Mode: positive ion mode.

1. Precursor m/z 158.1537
productMz: 57.0707 intensity: 12.2 id: C4H9+, productMz: 102.0918 intensity: 37.4 id: C5H12NO+, productMz: 112.0759 intensity: 2.0
productMz: 158.1540 intensity: 100.0 id: precursor
Identity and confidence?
Ion C9H20NO+, likely [M+H]+ of C9H19NO; structure open. Confidence 0.97. RT 163 s.

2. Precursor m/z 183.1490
productMz: 55.0550 intensity: 7.4 id: C4H7+, productMz: 57.0706 intensity: 40.5 id: C4H9+, productMz: 72.0814 intensity: 100.0 id: C4H10N+
productMz: 72.9377 intensity: 8.1, productMz: 83.0498 intensity: 12.4 id: C5H7O+, productMz: 95.0496 intensity: 8.4 id: C6H7O+
productMz: 100.0761 intensity: 91.5 id: C5H10NO+, productMz: 113.9640 intensity: 26.3, productMz: 123.0443 intensity: 8.1
productMz: 156.1384 intensity: 8.3 id: C9H18NO+
What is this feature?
Composition C10H19N2O+; not identified further. Confidence 1.00. RT 164 s.

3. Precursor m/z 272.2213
productMz: 57.0706 intensity: 33.3 id: C4H9+, productMz: 58.0658 intensity: 53.9 id: C3H8N+, productMz: 69.0706 intensity: 18.8 id: C5H9+
productMz: 71.0861 intensity: 17.4 id: C5H11+, productMz: 81.0703 intensity: 17.3 id: C6H9+, productMz: 95.0859 intensity: 21.4 id: C7H11+
productMz: 100.0762 intensity: 25.2 id: C5H10NO+, productMz: 104.0710 intensity: 36.3 id: C4H10NO2+, productMz: 254.2111 intensity: 100.0 id: C15H28NO2+
productMz: 254.2475 intensity: 16.5
Best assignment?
Ion C15H30NO3+, likely [M+H]+ of C15H29NO3; structure open. Confidence 0.71. RT 164 s.
Chance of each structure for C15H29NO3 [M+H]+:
- 15-amino-15-oxopentadecanoic acid, NC(=O)CCCCCCCCCCCCCC(=O)O (in silico): 11%
- N-Dodecanoyl-N-methylglycine, CCCCCCCCCCCC(=O)N(C)CC(=O)O: 6%
- other: 83%

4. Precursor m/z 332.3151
productMz: 57.0707 intensity: 5.9 id: C4H9+, productMz: 70.0658 intensity: 12.0 id: C4H8N+, productMz: 71.0861 intensity: 2.6 id: C5H11+
productMz: 72.0813 intensity: 1.5 id: C4H10N+, productMz: 86.0969 intensity: 2.1 id: C5H12N+, productMz: 88.0762 intensity: 20.1 id: C4H10NO+
productMz: 102.0917 intensity: 9.4 id: C5H12NO+, productMz: 270.2788 intensity: 36.6 id: C17H36NO+, productMz: 314.3046 intensity: 2.8
productMz: 332.3156 intensity: 100.0 id: precursor
Annotation?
Ion C19H42NO3+, likely [M+H]+ of C19H41NO3; structure open. Likely class: Organonitrogen compounds. Confidence 0.90. RT 164 s.
Chance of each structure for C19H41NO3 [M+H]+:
- CCCCCCCCCCCCCN(CCO)CCOCCO (in silico): 20%
- other: 80%

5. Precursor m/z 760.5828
productMz: 60.0815 intensity: 5.5 id: C3H10N+, productMz: 86.0969 intensity: 30.2 id: C5H12N+, productMz: 125.0000 intensity: 19.9 id: C2H6O4P+
productMz: 184.0734 intensity: 100.0 id: C5H15NO4P+
What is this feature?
Level 3: PC 34:1 | C42H82NO8P | [M+H]+. Sum composition; the individual chains are not resolved. RT 166 s.

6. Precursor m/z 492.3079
productMz: 60.0815 intensity: 14.5 id: C3H10N+, productMz: 71.0736 intensity: 4.8, productMz: 86.0969 intensity: 44.1 id: C5H12N+
productMz: 104.1073 intensity: 75.2 id: C5H14NO+, productMz: 125.0000 intensity: 24.6 id: C2H6O4P+, productMz: 184.0734 intensity: 100.0 id: C5H15NO4P+
productMz: 474.2973 intensity: 6.8 id: C24H45NO6P+, productMz: 492.3098 intensity: 31.1 id: precursor
What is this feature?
Level 3: LPC 16:2 | C24H46NO7P | [M+H]+. RT 167 s.

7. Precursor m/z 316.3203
productMz: 57.0706 intensity: 13.7 id: C4H9+, productMz: 70.0657 intensity: 11.2, productMz: 71.0861 intensity: 6.9 id: C5H11+
productMz: 85.1016 intensity: 3.8 id: C6H13+, productMz: 88.0761 intensity: 19.6, productMz: 106.0866 intensity: 28.3
productMz: 316.3204 intensity: 100.0 id: precursor
Which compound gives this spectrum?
Composition C19H42NO2+; not identified further. Confidence 1.00. RT 168 s.

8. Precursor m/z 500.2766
productMz: 67.0549 intensity: 29.2 id: C5H7+, productMz: 79.0548 intensity: 24.9 id: C6H7+, productMz: 81.0704 intensity: 18.7 id: C6H9+
productMz: 91.0547 intensity: 27.9 id: C7H7+, productMz: 93.0703 intensity: 22.8 id: C7H9+, productMz: 95.0860 intensity: 15.5 id: C7H11+
productMz: 105.0702 intensity: 14.8 id: C8H9+, productMz: 119.0857 intensity: 12.9 id: C9H11+, productMz: 131.0856 intensity: 12.5 id: C10H11+
productMz: 359.2577 intensity: 100.0 id: C23H35O3+
Best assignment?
Lipid: LPE 20:5 (C25H42NO7P, [M+H]+). RT 168 s.

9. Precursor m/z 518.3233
productMz: 60.0815 intensity: 12.7 id: C3H10N+, productMz: 71.0736 intensity: 5.0, productMz: 86.0969 intensity: 44.6 id: C5H12N+
productMz: 104.1073 intensity: 62.6 id: C5H14NO+, productMz: 125.0000 intensity: 24.6 id: C2H6O4P+, productMz: 184.0734 intensity: 100.0 id: C5H15NO4P+
productMz: 500.3133 intensity: 4.6 id: C26H47NO6P+, productMz: 518.3242 intensity: 25.8 id: precursor
Annotation?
[M+H]+ of LPC 18:3, C26H48NO7P (rule-based lipid annotation). RT 169 s.

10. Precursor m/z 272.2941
productMz: 57.0706 intensity: 18.7 id: C4H9+, productMz: 62.0607 intensity: 18.0 id: C2H8NO+, productMz: 71.0861 intensity: 10.0 id: C5H11+
productMz: 85.1017 intensity: 4.9 id: C6H13+, productMz: 272.2945 intensity: 100.0 id: precursor
What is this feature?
Ion C17H38NO+, likely [M+H]+ of C17H37NO; structure open. Confidence 0.99. RT 169 s.
Chance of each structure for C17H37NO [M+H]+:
- CCCCCCCCCCCCCC(C)NCCO (in silico): 12%
- 2-pentadecoxyethanamine, CCCCCCCCCCCCCCCOCCN: 10%
- other: 78%

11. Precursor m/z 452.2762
productMz: 55.0550 intensity: 10.8 id: C4H7+, productMz: 62.0608 intensity: 15.6 id: C2H8NO+, productMz: 67.0549 intensity: 7.7 id: C5H7+
productMz: 69.0705 intensity: 16.4 id: C5H9+, productMz: 81.0704 intensity: 11.1 id: C6H9+, productMz: 83.0860 intensity: 10.8 id: C6H11+
productMz: 95.0859 intensity: 9.0 id: C7H11+, productMz: 97.1016 intensity: 6.0 id: C7H13+, productMz: 280.2631 intensity: 7.7 id: C18H34NO+
productMz: 311.2577 intensity: 100.0 id: C19H35O3+
What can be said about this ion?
Level 3: LPE 16:1 | C21H42NO7P | [M+H]+. RT 170 s.

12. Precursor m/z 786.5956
productMz: 81.0704 intensity: 16.6 id: C6H9+, productMz: 86.0969 intensity: 30.0 id: C5H12N+, productMz: 95.0859 intensity: 15.4 id: C7H11+
productMz: 107.0858 intensity: 11.7 id: C8H11+, productMz: 124.9999 intensity: 19.8 id: C2H6O4P+, productMz: 135.1168 intensity: 13.4 id: C10H15+
productMz: 147.1167 intensity: 10.6 id: C11H15+, productMz: 184.0733 intensity: 100.0 id: C5H15NO4P+, productMz: 357.2782 intensity: 63.6 id: C24H37O2+
productMz: 358.2816 intensity: 62.5
What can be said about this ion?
Fragments are those of a phosphatidylcholine. Mass fits PC 36:2, C44H84NO8P, as [M+H]+. RT 170 s.

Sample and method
Organism or sample type: Golden Syrian hamster
Instrument: Q Exactive Plus
Sample: method: C8 column, positive mode, Q Exactive Plus; material: gut; treatment: antibiotics; health: infected with Leishmania donovani
Dataset: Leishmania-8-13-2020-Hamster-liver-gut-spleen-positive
